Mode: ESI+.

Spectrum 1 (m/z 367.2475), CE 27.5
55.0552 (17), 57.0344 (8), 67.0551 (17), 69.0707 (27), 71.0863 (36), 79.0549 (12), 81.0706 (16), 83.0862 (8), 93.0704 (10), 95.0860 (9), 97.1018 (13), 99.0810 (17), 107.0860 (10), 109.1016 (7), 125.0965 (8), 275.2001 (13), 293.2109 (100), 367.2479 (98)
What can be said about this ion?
Composition C21H35O5+; not identified further. (p = 0.96).
Peaks: 55.0552: C4H7+ | 57.0344: C3H5O+ | 67.0551: C5H7+ | 69.0707: C5H9+ | 71.0863: C5H11+ | 79.0549: C6H7+ | 81.0706: C6H9+ | 83.0862: C6H11+ | 93.0704: C7H9+ | 95.0860: C7H11+ | 97.1018: C7H13+ | 99.0810: C6H11O+ | 107.0860: C8H11+ | 109.1016: C8H13+ | 125.0965: C8H13O+ | 275.2001: C18H27O2+ loss of C3H8O3 | 293.2109: C18H29O3+ loss of C3H6O2 | 367.2479: C21H35O5+ precursor

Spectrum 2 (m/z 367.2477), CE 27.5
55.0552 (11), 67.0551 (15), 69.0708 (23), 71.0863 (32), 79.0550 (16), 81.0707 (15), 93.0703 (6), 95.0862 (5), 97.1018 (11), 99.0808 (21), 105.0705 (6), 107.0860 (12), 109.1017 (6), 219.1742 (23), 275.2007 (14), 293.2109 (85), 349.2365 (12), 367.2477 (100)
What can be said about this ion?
Composition C21H35O5+; not identified further. (p = 0.96).
Peaks: 55.0552: C4H7+ | 67.0551: C5H7+ | 69.0708: C5H9+ | 71.0863: C5H11+ | 79.0550: C6H7+ | 81.0707: C6H9+ | 93.0703: C7H9+ | 95.0862: C7H11+ | 97.1018: C7H13+ | 99.0808: C6H11O+ | 105.0705: C8H9+ | 107.0860: C8H11+ | 109.1017: C8H13+ | 219.1742: C15H23O+ | 275.2007: C18H27O2+ loss of C3H8O3 | 293.2109: C18H29O3+ loss of C3H6O2 | 367.2477: C21H35O5+ precursor

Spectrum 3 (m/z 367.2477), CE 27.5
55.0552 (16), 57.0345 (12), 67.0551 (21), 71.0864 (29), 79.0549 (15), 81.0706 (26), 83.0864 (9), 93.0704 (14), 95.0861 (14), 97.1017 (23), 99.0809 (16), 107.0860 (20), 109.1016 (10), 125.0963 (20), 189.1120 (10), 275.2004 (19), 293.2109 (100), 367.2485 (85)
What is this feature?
Composition C21H35O5+; not identified further. (p = 0.96).
Peaks: 55.0552: C4H7+ | 57.0345: C3H5O+ | 67.0551: C5H7+ | 71.0864: C5H11+ | 79.0549: C6H7+ | 81.0706: C6H9+ | 83.0864: C6H11+ | 93.0704: C7H9+ | 95.0861: C7H11+ | 97.1017: C7H13+ | 99.0809: C6H11O+ | 107.0860: C8H11+ | 109.1016: C8H13+ | 125.0963: C8H13O+ | 189.1120: C9H17O4+ | 275.2004: C18H27O2+ loss of C3H8O3 | 293.2109: C18H29O3+ loss of C3H6O2 | 367.2485: C21H35O5+ precursor

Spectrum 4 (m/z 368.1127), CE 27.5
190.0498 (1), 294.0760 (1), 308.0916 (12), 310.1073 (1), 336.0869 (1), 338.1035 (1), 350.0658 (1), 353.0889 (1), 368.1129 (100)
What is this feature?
Composition C20H18NO6+; not identified further. (p = 0.95).
Peaks: 190.0498: C10H8NO3+ | 294.0760: C17H12NO4+ loss of C3H6O2 | 308.0916: C18H14NO4+ loss of C2H4O2 | 310.1073: C18H16NO4+ loss of C2H2O2 | 336.0869: C19H14NO5+ loss of CH4O | 338.1035: C19H16NO5+ loss of CH2O | 368.1129: C20H18NO6+ precursor

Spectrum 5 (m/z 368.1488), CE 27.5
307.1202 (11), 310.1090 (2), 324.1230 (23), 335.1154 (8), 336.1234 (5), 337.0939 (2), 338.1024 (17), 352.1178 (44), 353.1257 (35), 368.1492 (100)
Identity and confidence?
Composition C21H22NO5+; not identified further. (p = 1.00).
Chance of each structure: 8-oxopseudopalmatine, COc1cc2c(cc1OC)-c1cc3cc(OC)c(OC)cc3c(=O)n1CC2 as [M+H]+: 0.10 | COc1cc2c(cc1OC)-c1c(O)c3ccc(OC)c(OC)c3c[n+]1CC2 as [M]+: 0.06 | none of these: 0.84
Peaks: 307.1202: C19H17NO3+• | 310.1090: C18H16NO4+ loss of C3H6O | 324.1230: C19H18NO4+ loss of C2H4O | 335.1154: C20H17NO4+• | 336.1234: C20H18NO4+ loss of CH4O | 338.1024: C19H16NO5+ loss of C2H6 | 352.1178: C20H18NO5+ loss of CH4 | 353.1257: C20H19NO5+• | 368.1492: C21H22NO5+ precursor

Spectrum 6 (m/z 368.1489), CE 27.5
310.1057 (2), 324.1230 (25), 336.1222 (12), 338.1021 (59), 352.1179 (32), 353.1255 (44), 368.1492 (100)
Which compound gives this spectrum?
Composition C21H22NO5+; not identified further. (p = 1.00).
Chance of each structure: 8-oxopseudopalmatine, COc1cc2c(cc1OC)-c1cc3cc(OC)c(OC)cc3c(=O)n1CC2 as [M+H]+: 0.10 | COc1cc2c(cc1OC)-c1c(O)c3ccc(OC)c(OC)c3c[n+]1CC2 as [M]+: 0.06 | none of these: 0.84
Peaks: 324.1230: C19H18NO4+ loss of C2H4O | 338.1021: C19H16NO5+ loss of C2H6 | 352.1179: C20H18NO5+ loss of CH4 | 353.1255: C20H19NO5+• | 368.1492: C21H22NO5+ precursor

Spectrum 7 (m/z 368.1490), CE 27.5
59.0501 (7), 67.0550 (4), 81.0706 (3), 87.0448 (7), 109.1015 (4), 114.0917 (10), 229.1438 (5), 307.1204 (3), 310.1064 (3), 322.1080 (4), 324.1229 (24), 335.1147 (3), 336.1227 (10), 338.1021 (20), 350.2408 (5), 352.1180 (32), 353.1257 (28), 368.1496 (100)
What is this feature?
Composition C21H22NO5+; not identified further. (p = 1.00).
Chance of each structure: 8-oxopseudopalmatine, COc1cc2c(cc1OC)-c1cc3cc(OC)c(OC)cc3c(=O)n1CC2 as [M+H]+: 0.10 | COc1cc2c(cc1OC)-c1c(O)c3ccc(OC)c(OC)c3c[n+]1CC2 as [M]+: 0.06 | none of these: 0.84
Peaks: 59.0501: C3H7O+ | 67.0550: C5H7+ | 81.0706: C6H9+ | 87.0448: C4H7O2+ | 109.1015: C8H13+ | 114.0917: C6H12NO+ | 322.1080: C19H16NO4+ loss of C2H6O | 324.1229: C19H18NO4+ loss of C2H4O | 336.1227: C20H18NO4+ loss of CH4O | 338.1021: C19H16NO5+ loss of C2H6 | 352.1180: C20H18NO5+ loss of CH4 | 353.1257: C20H19NO5+• | 368.1496: C21H22NO5+ precursor

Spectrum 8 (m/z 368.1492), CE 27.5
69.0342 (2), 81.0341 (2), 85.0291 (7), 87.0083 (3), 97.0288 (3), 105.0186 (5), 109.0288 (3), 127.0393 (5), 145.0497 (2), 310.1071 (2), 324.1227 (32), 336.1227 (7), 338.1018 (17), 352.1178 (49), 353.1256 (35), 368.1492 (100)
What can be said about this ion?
Composition C21H22NO5+; not identified further. (p = 1.00).
Chance of each structure: 8-oxopseudopalmatine, COc1cc2c(cc1OC)-c1cc3cc(OC)c(OC)cc3c(=O)n1CC2 as [M+H]+: 0.10 | COc1cc2c(cc1OC)-c1c(O)c3ccc(OC)c(OC)c3c[n+]1CC2 as [M]+: 0.06 | none of these: 0.84
Peaks: 69.0342: C4H5O+ | 81.0341: C5H5O+ | 85.0291: C4H5O2+ | 87.0083: C3H3O3+ | 97.0288: C5H5O2+ | 105.0186: C3H5O4+ | 109.0288: C6H5O2+ | 127.0393: C6H7O3+ | 145.0497: C6H9O4+ | 310.1071: C18H16NO4+ loss of C3H6O | 324.1227: C19H18NO4+ loss of C2H4O | 336.1227: C20H18NO4+ loss of CH4O | 338.1018: C19H16NO5+ loss of C2H6 | 352.1178: C20H18NO5+ loss of CH4 | 353.1256: C20H19NO5+• | 368.1492: C21H22NO5+ precursor

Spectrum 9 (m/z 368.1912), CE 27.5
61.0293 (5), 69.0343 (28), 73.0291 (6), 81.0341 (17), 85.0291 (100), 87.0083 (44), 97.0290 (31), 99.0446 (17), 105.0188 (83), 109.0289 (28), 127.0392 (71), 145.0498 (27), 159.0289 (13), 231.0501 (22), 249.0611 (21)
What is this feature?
Likely formula C15H26O9 ([M+NH4]+, ion C15H30NO9+). Likely class: Fatty Acyls. (p = 1.00).
Chance of each structure for C15H26O9 [M+NH4]+: CCCCCCOC1OC(COC(=O)CC(=O)O)C(O)C(O)C1O (in silico): 0.18 | none of these: 0.82
Peaks: 61.0293: C2H5O2+ | 69.0343: C4H5O+ | 73.0291: C3H5O2+ | 81.0341: C5H5O+ | 85.0291: C4H5O2+ | 87.0083: C3H3O3+ | 97.0290: C5H5O2+ | 99.0446: C5H7O2+ | 105.0188: C3H5O4+ | 109.0289: C6H5O2+ | 127.0392: C6H7O3+ | 145.0498: C6H9O4+ | 159.0289: C6H7O5+

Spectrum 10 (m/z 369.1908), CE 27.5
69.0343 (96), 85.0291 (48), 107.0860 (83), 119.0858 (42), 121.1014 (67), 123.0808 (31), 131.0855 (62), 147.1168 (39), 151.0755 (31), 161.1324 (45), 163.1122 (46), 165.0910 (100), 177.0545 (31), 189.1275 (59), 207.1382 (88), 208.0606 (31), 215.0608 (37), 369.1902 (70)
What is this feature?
Composition C19H29O7+; not identified further. (p = 0.98).
Peaks: 69.0343: C4H5O+ | 85.0291: C4H5O2+ | 107.0860: C8H11+ | 119.0858: C9H11+ | 121.1014: C9H13+ | 123.0808: C8H11O+ | 131.0855: C10H11+ | 147.1168: C11H15+ | 151.0755: C9H11O2+ | 161.1324: C12H17+ | 163.1122: C11H15O+ | 165.0910: C10H13O2+ | 177.0545: C10H9O3+ | 189.1275: C13H17O+ | 207.1382: C13H19O2+ | 369.1902: C19H29O7+ precursor

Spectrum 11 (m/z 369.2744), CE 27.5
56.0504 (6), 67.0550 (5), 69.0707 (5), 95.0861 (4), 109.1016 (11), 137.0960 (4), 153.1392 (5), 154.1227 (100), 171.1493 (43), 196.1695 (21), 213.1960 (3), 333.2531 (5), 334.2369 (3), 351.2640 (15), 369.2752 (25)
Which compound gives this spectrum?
Likely formula C20H36N2O4 ([M+H]+, ion C20H37N2O4+). (p = 0.90).
Chance of each structure for C20H36N2O4 [M+H]+: NCC1(CC(=O)OCCOC(=O)CC2(CN)CCCCC2)CCCCC1: 0.22 | NC(=O)CC1(CNC(=O)CCCCCCCCCC(=O)O)CCCCC1 (in silico): 0.04 | none of these: 0.74
Peaks: 56.0504: C3H6N+ | 67.0550: C5H7+ | 69.0707: C5H9+ | 109.1016: C8H13+ | 153.1392: C9H17N2+ | 154.1227: C9H16NO+ | 171.1493: C9H19N2O+ | 196.1695: C12H22NO+ | 333.2531: C20H33N2O2+ loss of 2 H2O | 351.2640: C20H35N2O3+ loss of H2O | 369.2752: C20H37N2O4+ precursor

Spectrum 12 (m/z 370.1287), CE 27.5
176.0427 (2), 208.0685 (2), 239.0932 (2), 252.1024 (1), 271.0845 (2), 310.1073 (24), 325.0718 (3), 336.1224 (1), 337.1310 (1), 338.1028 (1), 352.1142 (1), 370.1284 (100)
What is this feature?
Ion formula probably C20H20NO6+. (p = 0.73).
Peaks: 310.1073: C18H16NO4+ loss of C2H4O2 | 325.0718: C18H13O6+ loss of C2H7N | 338.1028: C19H16NO5+ loss of CH4O | 370.1284: C20H20NO6+ precursor

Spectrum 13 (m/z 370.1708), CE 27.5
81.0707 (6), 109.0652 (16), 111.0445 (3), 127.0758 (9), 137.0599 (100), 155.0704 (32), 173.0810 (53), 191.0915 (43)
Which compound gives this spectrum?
Likely formula C14H24O10 ([M+NH4]+, ion C14H28NO10+). (p = 0.98).
Peaks: 81.0707: C6H9+ | 109.0652: C7H9O+ | 127.0758: C7H11O2+ | 137.0599: C8H9O2+ | 155.0704: C8H11O3+ | 173.0810: C8H13O4+ | 191.0915: C8H15O5+

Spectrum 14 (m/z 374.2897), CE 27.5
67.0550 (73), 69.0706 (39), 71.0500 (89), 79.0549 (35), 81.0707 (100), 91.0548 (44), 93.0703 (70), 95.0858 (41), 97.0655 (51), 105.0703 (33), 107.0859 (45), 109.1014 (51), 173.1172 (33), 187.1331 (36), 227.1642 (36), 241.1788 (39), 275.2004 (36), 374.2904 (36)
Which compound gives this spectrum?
Composition C20H40NO5+; not identified further. (p = 1.00).
Peaks: 67.0550: C5H7+ | 69.0706: C5H9+ | 71.0500: C4H7O+ | 79.0549: C6H7+ | 81.0707: C6H9+ | 91.0548: C7H7+ | 93.0703: C7H9+ | 95.0858: C7H11+ | 97.0655: C6H9O+ | 105.0703: C8H9+ | 107.0859: C8H11+ | 109.1014: C8H13+ | 173.1172: C9H17O3+ | 187.1331: C10H19O3+ | 227.1642: C13H23O3+ | 275.2004: C18H27O2+ loss of C2H13NO3 | 374.2904: C20H40NO5+ precursor

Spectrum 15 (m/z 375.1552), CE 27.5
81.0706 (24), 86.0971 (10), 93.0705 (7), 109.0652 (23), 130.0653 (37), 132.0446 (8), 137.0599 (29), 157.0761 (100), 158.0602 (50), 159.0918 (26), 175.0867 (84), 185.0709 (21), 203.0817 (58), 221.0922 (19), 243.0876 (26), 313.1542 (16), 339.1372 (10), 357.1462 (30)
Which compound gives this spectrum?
Likely formula C19H22N2O6 ([M+H]+, ion C19H23N2O6+). (p = 0.94).
Peaks: 81.0706: C6H9+ | 86.0971: C5H12N+ | 93.0705: C7H9+ | 109.0652: C7H9O+ | 130.0653: C9H8N+ | 132.0446: C8H6NO+ | 137.0599: C8H9O2+ | 157.0761: C10H9N2+ | 158.0602: C10H8NO+ | 159.0918: C10H11N2+ | 175.0867: C10H11N2O+ | 185.0709: C11H9N2O+ | 203.0817: C11H11N2O2+ | 221.0922: C11H13N2O3+ | 243.0876: C11H15O6+ | 313.1542: C18H21N2O3+ loss of CH2O3 | 357.1462: C19H21N2O5+ loss of H2O

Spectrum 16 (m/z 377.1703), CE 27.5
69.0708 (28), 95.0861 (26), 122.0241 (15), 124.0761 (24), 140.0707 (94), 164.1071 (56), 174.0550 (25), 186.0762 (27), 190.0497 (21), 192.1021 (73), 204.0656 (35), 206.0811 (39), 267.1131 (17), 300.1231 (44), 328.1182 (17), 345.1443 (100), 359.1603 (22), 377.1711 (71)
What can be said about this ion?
Likely formula C19H24N2O6 ([M+H]+, ion C19H25N2O6+). (p = 0.84).
Peaks: 69.0708: C5H9+ | 95.0861: C7H11+ | 122.0241: C6H4NO2+ | 124.0761: C7H10NO+ | 140.0707: C7H10NO2+ | 164.1071: C10H14NO+ | 174.0550: C10H8NO2+ | 186.0762: C8H12NO4+ | 190.0497: C10H8NO3+ | 192.1021: C11H14NO2+ | 204.0656: C11H10NO3+ | 206.0811: C11H12NO3+ | 267.1131: C16H15N2O2+ | 300.1231: C17H18NO4+ loss of C2H7NO2 | 328.1182: C18H18NO5+ loss of CH7NO | 345.1443: C18H21N2O5+ loss of CH4O | 359.1603: C19H23N2O5+ loss of H2O | 377.1711: C19H25N2O6+ precursor

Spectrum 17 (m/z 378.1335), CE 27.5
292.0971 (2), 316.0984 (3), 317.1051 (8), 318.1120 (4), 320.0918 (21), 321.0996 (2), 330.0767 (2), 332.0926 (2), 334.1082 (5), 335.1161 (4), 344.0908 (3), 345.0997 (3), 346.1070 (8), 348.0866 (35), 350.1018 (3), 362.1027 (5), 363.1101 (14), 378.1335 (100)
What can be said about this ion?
Composition C22H20NO5+; not identified further. (p = 1.00).
Peaks: 292.0971: C18H14NO3+ loss of C4H6O2 | 316.0984: C20H14NO3+ loss of C2H6O2 | 317.1051: C20H15NO3+• | 318.1120: C20H16NO3+ loss of C2H4O2 | 320.0918: C19H14NO4+ loss of C3H6O | 330.0767: C20H12NO4+ loss of C2H8O | 332.0926: C20H14NO4+ loss of C2H6O | 334.1082: C20H16NO4+ loss of C2H4O | 335.1161: C20H17NO4+• | 346.1070: C21H16NO4+ loss of CH4O | 348.0866: C20H14NO5+ loss of C2H6 | 350.1018: C20H16NO5+ loss of C2H4 | 362.1027: C21H16NO5+ loss of CH4 | 363.1101: C21H17NO5+• | 378.1335: C22H20NO5+ precursor

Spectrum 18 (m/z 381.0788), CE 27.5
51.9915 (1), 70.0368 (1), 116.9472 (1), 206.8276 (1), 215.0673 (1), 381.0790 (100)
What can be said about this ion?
No confident match or formula.

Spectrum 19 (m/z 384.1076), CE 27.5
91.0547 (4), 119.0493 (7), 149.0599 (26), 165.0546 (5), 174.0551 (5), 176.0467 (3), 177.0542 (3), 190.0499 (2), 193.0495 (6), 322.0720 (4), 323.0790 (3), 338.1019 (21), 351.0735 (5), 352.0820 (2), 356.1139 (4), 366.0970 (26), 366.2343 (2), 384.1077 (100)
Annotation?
Likely formula C20H17NO7 ([M+H]+, ion C20H18NO7+). Likely class: Benzazepines. (p = 0.99).
Peaks: 91.0547: C7H7+ | 119.0493: C8H7O+ | 149.0599: C9H9O2+ | 165.0546: C9H9O3+ | 174.0551: C10H8NO2+ | 176.0467: C10H8O3+• | 177.0542: C10H9O3+ | 190.0499: C10H8NO3+ | 193.0495: C10H9O4+ | 322.0720: C18H12NO5+ loss of C2H6O2 | 323.0790: C18H13NO5+• | 338.1019: C19H16NO5+ loss of CH2O2 | 351.0735: C19H13NO6+• | 352.0820: C19H14NO6+ loss of CH4O | 356.1139: C19H18NO6+ loss of CO | 366.0970: C20H16NO6+ loss of H2O | 384.1077: C20H18NO7+ precursor

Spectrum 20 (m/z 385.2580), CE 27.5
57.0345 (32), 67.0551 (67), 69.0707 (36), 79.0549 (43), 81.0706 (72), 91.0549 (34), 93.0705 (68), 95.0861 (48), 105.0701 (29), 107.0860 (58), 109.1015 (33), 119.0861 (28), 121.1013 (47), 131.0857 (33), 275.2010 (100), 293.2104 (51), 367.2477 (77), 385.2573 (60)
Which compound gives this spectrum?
Composition C21H37O6+; not identified further. (p = 1.00).
Peaks: 57.0345: C3H5O+ | 67.0551: C5H7+ | 69.0707: C5H9+ | 79.0549: C6H7+ | 81.0706: C6H9+ | 91.0549: C7H7+ | 93.0705: C7H9+ | 95.0861: C7H11+ | 105.0701: C8H9+ | 107.0860: C8H11+ | 109.1015: C8H13+ | 119.0861: C9H11+ | 121.1013: C9H13+ | 131.0857: C10H11+ | 275.2010: C18H27O2+ | 367.2477: C21H35O5+ loss of H2O | 385.2573: C21H37O6+ precursor

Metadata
Organism listed for the study: Astragalus membranaceus
Instrument: Q Exactive
Dataset: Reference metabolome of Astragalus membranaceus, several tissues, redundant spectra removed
